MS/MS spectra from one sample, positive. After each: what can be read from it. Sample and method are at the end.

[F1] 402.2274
- 91.0547:3903 C7H7+
- 93.0703:1474 C7H9+
- 95.0860:1864 C7H11+
- 105.0702:873 C8H9+
- 117.0701:1221 C9H9+
- 121.0650:942 C8H9O+
- 129.0700:1076 C10H9+
- 131.0856:1022 C10H11+
- 141.0698:1514 C11H9+
- 143.0855:881 C11H11+
- 147.0804:817 C10H11O+
- 155.0854:1579 C12H11+
- 158.0963:981 C11H12N+
- 169.1010:891 C13H13+
- 176.1068:804 C11H14NO+
- 223.1481:2179 C17H19+
- 233.1323:1130
- 251.1429:9428 C18H19O+
- 268.1694:3493 C18H22NO+
- 286.1799:1686 C18H24NO2+
- 326.1748:3000 C20H24NO3+ loss of C3H8O2
- 344.1855:9999 C20H26NO4+ loss of C3H6O
What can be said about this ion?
The ion is C23H32NO5+. Elutes at 10.2 min.

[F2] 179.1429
- 79.0548:109 C6H7+
- 81.0705:232 C6H9+ loss of C6H10O
- 83.0861:125 C6H11+ loss of C6H8O
- 91.0547:125 C7H7+ loss of C5H12O
- 93.0703:149 C7H9+ loss of C5H10O
- 95.0860:367 C7H11+ loss of C5H8O
- 105.0702:230 C8H9+ loss of C4H10O
- 107.0858:725 C8H11+ loss of C4H8O
- 109.0651:570 C7H9O+ loss of C5H10
- 109.1015:215 C8H13+ loss of C4H6O
- 119.0857:375 C9H11+ loss of C3H8O
- 121.1014:1634 C9H13+ loss of C3H6O
- 123.0806:1540 C8H11O+ loss of C4H8
- 123.1169:751 C9H15+ loss of C3H4O
- 133.1012:287 C10H13+ loss of C2H6O
- 135.1168:112 C10H15+ loss of C2H4O
- 137.0961:472 C9H13O+ loss of C3H6
- 137.1323:146 C10H17+ loss of C2H2O
- 151.1117:91 C10H15O+ loss of C2H4
- 151.1482:103 C11H19+ loss of CO
- 161.1324:326 C12H17+ loss of H2O
- 179.1429:9999 precursor
Identity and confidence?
C12H19O+; most likely C12H18O as [M+H]+. No structure assigned. Elutes at 10.0 min.

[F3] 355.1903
- 79.0548:3296 C6H7+
- 81.0705:3408 C6H9+
- 91.0547:4868 C7H7+
- 93.0704:4238 C7H9+
- 95.0860:2468 C7H11+
- 105.0703:3676 C8H9+
- 107.0495:3713 C7H7O+
- 107.0859:2610 C8H11+
- 109.0651:5815 C7H9O+
- 117.0701:3061 C9H9+
- 119.0857:2939 C9H11+
- 121.0651:2275 C8H9O+
- 129.0700:3213 C10H9+
- 131.0857:3940 C10H11+
- 135.0805:3171 C9H11O+
- 143.0856:2668 C11H11+
- 145.1012:2849 C11H13+
- 147.0804:2607 C10H11O+
- 149.0597:9999 C9H9O2+
- 281.1537:2636
- 337.1791:2719 C22H25O3+ loss of H2O
- 355.1906:4763 precursor
Which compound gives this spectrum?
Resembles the [M+H]+ spectrum of Gestoden (C#CC1(O)C=CC2C3CC=C4CC(=O)CCC4C3CCC21CC, m/z 311.2006); the precursor differs by +CO2. 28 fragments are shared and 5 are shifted. So [M+H]+ of C22H26O4. The formula is firmer than the structure. Elutes at 10.2 min.

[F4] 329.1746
- 79.0548:898 C6H7+
- 81.0705:1466 C6H9+
- 91.0547:997 C7H7+
- 93.0703:1240 C7H9+
- 95.0860:1114 C7H11+
- 105.0702:1239 C8H9+
- 107.0858:930 C8H11+
- 109.0651:1088 C7H9O+
- 119.0857:1211 C9H11+
- 121.1013:1110 C9H13+
- 131.0855:963 C10H11+
- 133.1012:1034 C10H13+
- 145.1011:1266 C11H13+
- 149.0598:929 C9H9O2+
- 195.1168:898 C15H15+
- 237.1636:1224 C18H21+ loss of C2H4O4
- 265.1585:1865 C19H21O+ loss of CH2O2 + H2O
- 269.1534:5351 C18H21O2+ loss of C2H4O2
- 283.1690:3088 C19H23O2+ loss of CH2O2
- 293.1534:2837 C20H21O2+ loss of 2 H2O
- 311.1642:9999 C20H23O3+ loss of H2O
- 329.1737:2829 precursor
What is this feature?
The ion is C20H25O4+. Elutes at 10.1 min.

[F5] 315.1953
- 79.0549:4077 C6H7+
- 81.0705:4938 C6H9+
- 91.0547:4575 C7H7+
- 93.0704:4873 C7H9+
- 105.0703:4631 C8H9+
- 107.0859:3650 C8H11+
- 109.1015:5834 C8H13+
- 117.0702:4272 C9H9+
- 119.0858:6762 C9H11+
- 129.0700:4245 C10H9+
- 131.0857:5092 C10H11+
- 133.1013:4184 C10H13+
- 143.0856:4758 C11H11+
- 145.1012:3591 C11H13+
- 149.0961:3862 C10H13O+
- 157.1013:3774 C12H13+
- 159.0805:4633 C11H11O+
- 161.0961:4038 C11H13O+
- 171.1168:4343 C13H15+
- 213.1273:5771 C15H17O+
- 297.1844:7031 C20H25O2+ loss of H2O
- 315.1950:9999 precursor
What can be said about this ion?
The ion is C20H27O3+. Elutes at 9.8 min.

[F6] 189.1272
- 91.0547:247
- 105.0702:461 C8H9+ loss of C5H8O
- 119.0494:1081 C8H7O+ loss of C5H10
- 119.0857:599 C9H11+ loss of C4H6O
- 129.0699:233
- 131.0856:227
- 133.1012:370 C10H13+ loss of C3H4O
- 141.0698:206
- 143.0856:476 C11H11+ loss of C2H6O
- 145.1012:1173 C11H13+ loss of C2H4O
- 147.0804:457 C10H11O+ loss of C3H6
- 147.1169:608 C11H15+ loss of C2H2O
- 156.0934:2907 C12H12+•
- 159.1169:1615 C12H15+ loss of CH2O
- 171.1168:6806 C13H15+ loss of H2O
- 174.1039:453
- 189.1274:9999 precursor
What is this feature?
The ion is C13H17O+. Elutes at 9.9 min.

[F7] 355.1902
- 79.0549:2268 C6H7+
- 81.0705:2298 C6H9+
- 91.0547:2793 C7H7+
- 93.0704:2798 C7H9+
- 95.0860:2142 C7H11+
- 105.0703:2759 C8H9+
- 107.0495:1964 C7H7O+
- 109.0651:3779 C7H9O+
- 117.0702:1965 C9H9+
- 119.0858:2059 C9H11+
- 129.0701:1979 C10H9+
- 131.0856:2087 C10H11+
- 133.1012:1878 C10H13+
- 143.0856:2038 C11H11+
- 145.1012:1938 C11H13+
- 147.0805:1826 C10H11O+
- 155.0854:2120 C12H11+
- 173.0961:3291 C12H13O+
- 199.0753:2326 C13H11O2+
- 215.1066:3454 C14H15O2+
- 337.1798:4672 C22H25O3+ loss of H2O
- 355.1891:9999 precursor
What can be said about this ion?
The ion is C22H27O4+. Elutes at 9.9 min.

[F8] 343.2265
- 79.0548:5016 C6H7+
- 81.0705:7077 C6H9+
- 91.0547:6647 C7H7+
- 93.0704:7122 C7H9+
- 95.0860:6395 C7H11+
- 105.0703:6611 C8H9+
- 107.0859:5193 C8H11+
- 109.1015:3676 C8H13+
- 117.0701:6516 C9H9+
- 119.0857:6500 C9H11+
- 121.1014:3964 C9H13+
- 129.0700:4741 C10H9+
- 131.0856:7378 C10H11+
- 133.1013:5180 C10H13+
- 143.0856:4751 C11H11+
- 145.1012:7529 C11H13+
- 157.1012:4737 C12H13+
- 159.1168:4233 C12H15+
- 169.1011:4439 C13H13+
- 171.1168:4482 C13H15+
- 282.2790:5167
- 325.2158:9999 C22H29O2+ loss of H2O
Which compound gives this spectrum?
The ion is C22H31O3+. Elutes at 10.0 min.

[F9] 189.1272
- 91.0547:484 C7H7+ loss of C6H10O
- 93.0704:264 C7H9+ loss of C6H8O
- 105.0703:903 C8H9+ loss of C5H8O
- 107.0859:275 C8H11+ loss of C5H6O
- 117.0701:333 C9H9+ loss of C4H8O
- 119.0493:253 C8H7O+ loss of C5H10
- 119.0858:1461 C9H11+ loss of C4H6O
- 129.0700:476 C10H9+ loss of C3H8O
- 131.0856:590 C10H11+ loss of C3H6O
- 133.0651:262 C9H9O+ loss of C4H8
- 133.1013:656 C10H13+ loss of C3H4O
- 143.0856:757 C11H11+ loss of C2H6O
- 145.1012:1520 C11H13+ loss of C2H4O
- 147.0804:1225 C10H11O+ loss of C3H6
- 147.1169:2282 C11H15+ loss of C2H2O
- 156.0935:2123 C12H12+•
- 159.1169:877 C12H15+ loss of CH2O
- 161.0962:387 C11H13O+ loss of C2H4
- 161.1326:455 C12H17+ loss of CO
- 171.1169:4326 C13H15+ loss of H2O
- 174.1039:701 C12H14O+•
- 189.1274:9999 precursor
Which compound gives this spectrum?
The ion is C13H17O+. Elutes at 10.1 min.

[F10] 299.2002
- 79.0549:2763 C6H7+
- 81.0705:4089 C6H9+
- 91.0547:3720 C7H7+
- 93.0704:3742 C7H9+
- 95.0860:3396 C7H11+
- 105.0703:4128 C8H9+
- 107.0859:3193 C8H11+
- 117.0702:3037 C9H9+
- 119.0857:4868 C9H11+
- 121.1014:3091 C9H13+
- 129.0700:4282 C10H9+
- 131.0856:4350 C10H11+
- 133.1012:3606 C10H13+
- 143.0855:4963 C11H11+
- 145.1013:3652 C11H13+
- 157.1012:4877 C12H13+
- 169.1012:3239 C13H13+
- 171.1168:5312 C13H15+
- 185.1325:2878 C14H17+
- 197.1324:2795 C15H17+
- 281.1900:3252 C20H25O+ loss of H2O
- 299.2005:9999 precursor
What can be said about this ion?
The ion is C20H27O2+. Elutes at 9.9 min.

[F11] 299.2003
- 79.0549:6089 C6H7+
- 81.0705:9255 C6H9+
- 91.0548:7288 C7H7+
- 93.0704:7574 C7H9+
- 95.0860:7202 C7H11+
- 105.0703:7142 C8H9+
- 117.0702:6484 C9H9+
- 119.0857:8119 C9H11+
- 121.1014:5827 C9H13+
- 129.0700:7813 C10H9+
- 131.0857:8345 C10H11+
- 133.1013:7521 C10H13+
- 143.0856:9999 C11H11+
- 145.1012:7428 C11H13+
- 157.1012:7587 C12H13+
- 171.1168:7714 C13H15+
- 179.1183:5793
- 185.1325:5916 C14H17+
- 197.1325:5870
- 249.1850:6601
- 267.1961:8132
- 281.1899:8059 C20H25O+ loss of H2O
Identity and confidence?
[M+H]+ of C20H26O2. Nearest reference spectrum norethindrone, C#CC1(O)CCC2C3CC=C4CC(=O)CCC4C3CCC21C; the fit is partial, so an isomer is as likely. The spectrum does not separate it from C#CC1(O)CCC2C3CCC4=CC(=O)CCC4C3CCC21C. Elutes at 10.2 min.

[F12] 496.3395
- 86.0970:1780 C5H12N+
- 104.1074:7548 C5H14NO+
- 124.9999:784 C2H6O4P+
- 184.0733:9999 C5H15NO4P+
- 478.3292:737 C24H49NO6P+ loss of H2O
- 496.3392:1686 precursor
What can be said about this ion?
Level 3: LPC 16:0 | C24H50NO7P | [M+H]+. Elutes at 10.2 min.

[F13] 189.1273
- 79.0549:773 C6H7+
- 81.0705:635 C6H9+
- 91.0547:1476 C7H7+ loss of C6H10O
- 93.0704:1020 C7H9+ loss of C6H8O
- 95.0860:968 C7H11+ loss of C6H6O
- 105.0703:1744 C8H9+ loss of C5H8O
- 107.0860:729 C8H11+ loss of C5H6O
- 117.0703:442 C9H9+ loss of C4H8O
- 119.0858:2435 C9H11+ loss of C4H6O
- 129.0699:560 C10H9+ loss of C3H8O
- 131.0856:690 C10H11+ loss of C3H6O
- 133.1013:1449 C10H13+ loss of C3H4O
- 143.0856:858 C11H11+ loss of C2H6O
- 145.1012:1579 C11H13+ loss of C2H4O
- 147.0805:1284 C10H11O+ loss of C3H6
- 147.1169:2347 C11H15+ loss of C2H2O
- 156.0934:1985 C12H12+•
- 159.1168:821 C12H15+ loss of CH2O
- 161.1325:707 C12H17+ loss of CO
- 171.1168:4138 C13H15+ loss of H2O
- 174.1041:703 C12H14O+•
- 189.1274:9999 precursor
Which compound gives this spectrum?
The ion is C13H17O+. Elutes at 10.2 min.

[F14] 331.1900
- 81.0705:651 C6H9+
- 91.0548:567 C7H7+
- 93.0704:636 C7H9+
- 95.0860:582 C7H11+
- 107.0859:576 C8H11+
- 119.0857:562 C9H11+
- 121.1014:979 C9H13+
- 131.0856:522 C10H11+
- 135.0805:556 C9H11O+
- 145.1013:554 C11H13+
- 149.0598:4213 C9H9O2+
- 149.0960:743 C10H13O+
- 151.0753:547 C9H11O2+
- 159.1169:544 C12H15+
- 173.0963:533 C12H13O+
- 177.0911:909 C11H13O2+
- 191.1067:1450 C12H15O2+
- 191.1429:1451 C13H19O+
- 229.1584:535 C16H21O+
- 271.1692:9999 C18H23O2+ loss of C2H4O2
- 313.1793:543 C20H25O3+ loss of H2O
- 331.1898:2203 precursor
What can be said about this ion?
The ion is C20H27O4+. Elutes at 10.3 min.

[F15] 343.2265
- 79.0549:8244 C6H7+
- 81.0705:9095 C6H9+
- 91.0547:9657 C7H7+
- 93.0704:9592 C7H9+
- 95.0860:6868 C7H11+
- 105.0702:9396 C8H9+
- 107.0859:6770 C8H11+
- 117.0701:7536 C9H9+
- 119.0857:8155 C9H11+
- 121.1013:5301 C9H13+
- 129.0700:6677 C10H9+
- 131.0856:9999 C10H11+
- 133.1012:7548 C10H13+
- 143.0856:6799 C11H11+
- 145.1012:7174 C11H13+
- 149.0598:6481 C9H9O2+
- 151.1118:6017 C10H15O+
- 157.1012:6986 C12H13+
- 169.1012:7927 C13H13+
- 171.1167:5785 C13H15+
- 325.2148:8558
- 343.2273:8655 precursor
Best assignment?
The ion is C22H31O3+. Elutes at 9.8 min.

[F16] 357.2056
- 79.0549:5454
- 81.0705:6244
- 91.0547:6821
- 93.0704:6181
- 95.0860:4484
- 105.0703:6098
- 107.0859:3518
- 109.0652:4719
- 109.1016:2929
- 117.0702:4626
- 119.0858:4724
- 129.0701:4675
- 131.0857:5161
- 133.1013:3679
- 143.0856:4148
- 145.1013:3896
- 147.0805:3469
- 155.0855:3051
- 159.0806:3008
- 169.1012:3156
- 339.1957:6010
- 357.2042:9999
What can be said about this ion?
No annotation. Elutes at 9.9 min.

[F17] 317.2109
- 79.0548:6059 C6H7+
- 81.0705:9999 C6H9+
- 91.0547:7768 C7H7+
- 93.0704:7304 C7H9+
- 95.0860:3398 C7H11+
- 97.0652:3474 C6H9O+
- 105.0703:4985 C8H9+
- 107.0859:3950 C8H11+
- 109.0651:9389 C7H9O+
- 117.0701:6655 C9H9+
- 119.0858:4909 C9H11+
- 121.1014:3562 C9H13+
- 129.0700:4460 C10H9+
- 131.0856:8066 C10H11+
- 133.1012:3506 C10H13+
- 141.0698:3593 C11H9+
- 143.0855:6020 C11H11+
- 145.1012:4404 C11H13+
- 149.0961:4528 C10H13O+
- 157.1012:4677 C12H13+
- 183.1169:3244 C14H15+
- 317.2101:6284 precursor
Best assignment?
C20H29O3+; most likely C20H28O3 as [M+H]+. No structure assigned. Elutes at 10.2 min.

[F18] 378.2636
- 79.0549:6782 C6H7+
- 81.0705:9252 C6H9+
- 91.0547:9999 C7H7+
- 93.0704:7568 C7H9+
- 95.0860:6039 C7H11+
- 105.0703:7182 C8H9+
- 107.0859:4502 C8H11+
- 109.1015:3357 C8H13+
- 117.0701:7773 C9H9+
- 119.0858:7099 C9H11+
- 121.1014:3820 C9H13+
- 129.0700:5776 C10H9+
- 131.0856:8871 C10H11+
- 133.1013:5790 C10H13+
- 141.0698:3877 C11H9+
- 143.0858:7114 C11H11+
- 145.1012:6738 C11H13+
- 155.0855:3537 C12H11+
- 157.1012:6635 C12H13+
- 159.1169:4025 C12H15+
- 169.1011:4004 C13H13+
- 171.1168:3967 C13H15+
Annotation?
The ion is C22H36NO4+. Elutes at 10.0 min.

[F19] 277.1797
- 79.0549:581 C6H7+
- 81.0705:1532 C6H9+
- 89.0603:1182
- 93.0704:731 C7H9+
- 95.0860:641 C7H11+
- 107.0859:669 C8H11+
- 109.0651:854 C7H9O+
- 109.1015:451 C8H13+
- 111.0444:1236 C6H7O2+
- 119.0858:484 C9H11+
- 121.1014:760 C9H13+
- 133.1013:556 C10H13+
- 135.1169:756 C10H15+
- 137.0598:9999 C8H9O2+
- 147.1169:712 C11H15+
- 149.0961:488 C10H13O+
- 161.0961:688 C11H13O+
- 175.1118:546 C12H15O+
- 203.1795:622 C15H23+ loss of C2H2O3
- 231.1744:821 C16H23O+ loss of CH2O2
- 249.1850:403 C16H25O2+ loss of CO
- 277.1799:1308 precursor
Which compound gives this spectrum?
The ion is C17H25O3+. Elutes at 9.9 min.

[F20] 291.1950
- 79.0549:2558 C6H7+
- 81.0705:2812 C6H9+
- 91.0547:3637 C7H7+
- 93.0704:3696 C7H9+
- 95.0860:2418 C7H11+
- 99.0445:3017 C5H7O2+
- 105.0703:2727 C8H9+
- 107.0859:2500 C8H11+
- 117.0702:1949 C9H9+
- 119.0858:4460 C9H11+
- 121.1014:2132 C9H13+
- 131.0856:2458 C10H11+
- 133.1012:2202 C10H13+
- 145.1013:2573 C11H13+
- 147.1169:2754 C11H15+
- 157.1012:1754 C12H13+
- 159.1169:1810 C12H15+
- 171.1167:1844 C13H15+
- 193.1223:2190 C12H17O2+ loss of C6H10O
- 231.1378:1662 C15H19O2+ loss of C3H8O
- 273.1849:3169 C18H25O2+ loss of H2O
- 291.1948:9999 precursor
What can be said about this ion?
The ion is C18H27O3+. Elutes at 10.1 min.

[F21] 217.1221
- 91.0548:392 C7H7+
- 105.0702:351 C8H9+
- 119.0858:1016 C9H11+ loss of C5H6O2
- 129.0700:466 C10H9+ loss of C4H8O2
- 131.0856:464 C10H11+ loss of C4H6O2
- 133.1013:510 C10H13+ loss of C4H4O2
- 143.0856:845 C11H11+ loss of C3H6O2
- 145.1012:367 C11H13+ loss of C3H4O2
- 147.0805:471 C10H11O+ loss of C4H6O
- 156.0934:1869 C12H12+•
- 157.1012:881 C12H13+ loss of C2H4O2
- 158.1090:770
- 159.0804:931 C11H11O+ loss of C3H6O
- 161.0962:446 C11H13O+ loss of C3H4O
- 171.1168:6371 C13H15+ loss of CH2O2
- 173.1326:652 C13H17+ loss of CO2
- 174.1037:351
- 187.0752:424 C12H11O2+ loss of C2H6
- 189.1274:2131 C13H17O+ loss of CO
- 199.1117:611 C14H15O+ loss of H2O
- 202.0988:7719 C13H14O2+•
- 217.1223:9999 precursor
Best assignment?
The ion is C14H17O2+. Elutes at 10.1 min.

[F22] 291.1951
- 79.0548:1538 C6H7+
- 81.0705:2379 C6H9+
- 91.0547:1965 C7H7+
- 93.0704:1880 C7H9+
- 95.0860:1529 C7H11+
- 97.0653:1251
- 105.0703:1594 C8H9+
- 107.0859:1949 C8H11+
- 109.0651:2097 C7H9O+
- 119.0858:1896 C9H11+
- 121.1014:1415 C9H13+
- 131.0856:1550 C10H11+
- 133.1012:1354 C10H13+
- 137.0598:1881 C8H9O2+
- 145.1012:1326 C11H13+
- 149.0961:1704
- 151.0754:4467 C9H11O2+
- 157.1012:1374 C12H13+
- 175.1118:1579 C12H15O+
- 231.1379:9999 C15H19O2+ loss of C3H8O
- 273.1848:1994 C18H25O2+ loss of H2O
- 291.1949:3552 precursor
Which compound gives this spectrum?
Level 3: related to the [M+H]+ ion of parthenolide, C=C1C(=O)OC2C1CCC(C)=CCCC1(C)OC21, with +C3H6 (+42.0470 Da). 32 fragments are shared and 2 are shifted. Likely C18H26O3, observed as [M+H]+. The formula is firmer than the structure. Elutes at 10.0 min.

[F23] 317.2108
- 79.0549:2030 C6H7+
- 81.0705:2622 C6H9+
- 91.0547:2077 C7H7+
- 93.0704:2614 C7H9+
- 97.0652:2053 C6H9O+
- 105.0702:1598 C8H9+
- 107.0495:1262 C7H7O+
- 107.0859:1788 C8H11+
- 109.0651:1855 C7H9O+
- 109.1015:1111 C8H13+
- 117.0701:1300 C9H9+
- 119.0858:1522 C9H11+
- 121.0650:1291 C8H9O+
- 121.1014:1457 C9H13+
- 131.0856:1955 C10H11+
- 135.0442:2284 C8H7O2+
- 135.0805:1171 C9H11O+
- 145.1012:1345 C11H13+
- 149.0961:1550 C10H13O+
- 257.1535:9999 C17H21O2+ loss of C3H8O
- 299.2004:1124 C20H27O2+ loss of H2O
- 317.2106:1666 precursor
Best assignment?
C20H29O3+; most likely C20H28O3 as [M+H]+. No structure assigned. Elutes at 10.3 min.

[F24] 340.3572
- 81.0705:545 C6H9+
- 91.0548:406
- 95.0860:744 C7H11+
- 113.0964:443 C7H13O+
- 155.1430:9999 C10H19O+
- 186.2216:1618 C12H28N+
- 212.2372:781 C14H30N+
- 340.3568:3984 precursor
What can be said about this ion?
The ion is C22H46NO+. Elutes at 10.1 min.

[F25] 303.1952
- 81.0705:1083 C6H9+
- 91.0547:752 C7H7+
- 93.0704:775 C7H9+
- 95.0497:815 C6H7O+
- 95.0860:1629 C7H11+
- 105.0703:818 C8H9+
- 107.0859:1020 C8H11+
- 109.1015:816 C8H13+
- 119.0858:980 C9H11+
- 123.0807:2020 C8H11O+
- 131.0857:649 C10H11+
- 133.1013:1424 C10H13+
- 135.1169:686 C10H15+
- 151.0754:2863 C9H11O2+
- 159.1169:894 C12H15+
- 161.0961:1046 C11H13O+
- 179.1067:825 C11H15O2+
- 189.1274:1213 C13H17O+
- 207.1378:1561 C13H19O2+ loss of C6H8O
- 217.1950:680 C16H25+ loss of C3H2O3
- 285.1845:742 C19H25O2+ loss of H2O
- 303.1952:9999 precursor
What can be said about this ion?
The ion is C19H27O3+. Elutes at 9.9 min.

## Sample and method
Source given for the study: Lingulodinium
MS platform: Q Exactive
Method: positive mode
Setting: coastal pier, red tide bloom
Material: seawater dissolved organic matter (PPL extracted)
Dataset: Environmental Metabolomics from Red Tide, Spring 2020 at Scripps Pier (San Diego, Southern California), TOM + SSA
